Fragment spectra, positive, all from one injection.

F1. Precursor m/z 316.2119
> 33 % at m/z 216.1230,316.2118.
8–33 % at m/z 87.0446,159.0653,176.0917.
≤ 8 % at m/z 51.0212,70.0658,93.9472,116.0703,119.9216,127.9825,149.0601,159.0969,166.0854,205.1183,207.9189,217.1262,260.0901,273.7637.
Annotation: Ion formula C16H30NO5+; adduct and structure open. Retention time: 1.5 min.
Assigned peaks: 70.0658 = C4H8N+; 87.0446 = C4H7O2+; 116.0703 = C5H10NO2+; 149.0601 = C9H9O2+ loss of C7H21NO3; 159.0653 = C7H11O4+ loss of C9H19NO; 176.0917 = C7H14NO4+ loss of C9H16O; 216.1230 = C10H18NO4+ loss of C6H12O; 316.2118 = C16H30NO5+ (precursor)
Chance of each structure for C16H29NO5 [M+H]+: 0.21 COC(=O)CCC(=O)OCCN1C(C)(C)CC(O)CC1(C)C; 0.06 CC1(C)CC(O)CC(C)(C)N1CCOC(=O)CCCC(=O)O (in silico); 0.05 C=C(CC(=O)OC)OOCCN1C(C)(C)CC(O)CC1(C)C; 0.04 COC(=O)CCC(=O)OCCN1C(C)(C)CCC(O)C1(C)C; 0.64 other

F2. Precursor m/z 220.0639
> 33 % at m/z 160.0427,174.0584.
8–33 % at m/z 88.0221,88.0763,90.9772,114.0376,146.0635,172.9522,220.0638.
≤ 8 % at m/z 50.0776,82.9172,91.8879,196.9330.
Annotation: Ion C8H14NO4S+, likely [M+H]+ of C8H13NO4S; structure open. Class: Carboxylic acids and derivatives. Retention time: 1.8 min.
Assigned peaks: 88.0221 = C3H6NS+ loss of C5H8O4; 88.0763 = C4H10NO+ loss of C4H4O3S; 114.0376 = C5H8NS+ loss of C3H6O4; 146.0635 = C6H12NOS+ loss of C2H2O3; 160.0427 = C6H10NO2S+ loss of C2H4O2; 174.0584 = C7H12NO2S+ loss of CH2O2; 220.0638 = C8H14NO4S+ (precursor)
Chance of each structure for C8H13NO4S [M+H]+: 0.16 COC(=O)C(C)N1CSCC1C(=O)O (in silico); 0.84 other

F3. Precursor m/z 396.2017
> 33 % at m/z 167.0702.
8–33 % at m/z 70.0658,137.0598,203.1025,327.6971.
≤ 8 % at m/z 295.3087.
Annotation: Ion formula C20H30NO7+; adduct and structure open. Retention time: 2.0 min.
Assigned peaks: 137.0598 = C8H9O2+; 167.0702 = C9H11O3+

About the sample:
Source: Homo sapiens
MS platform: Q Exactive
Study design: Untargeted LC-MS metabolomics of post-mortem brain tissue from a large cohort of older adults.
Sample: material: brain tissue
Data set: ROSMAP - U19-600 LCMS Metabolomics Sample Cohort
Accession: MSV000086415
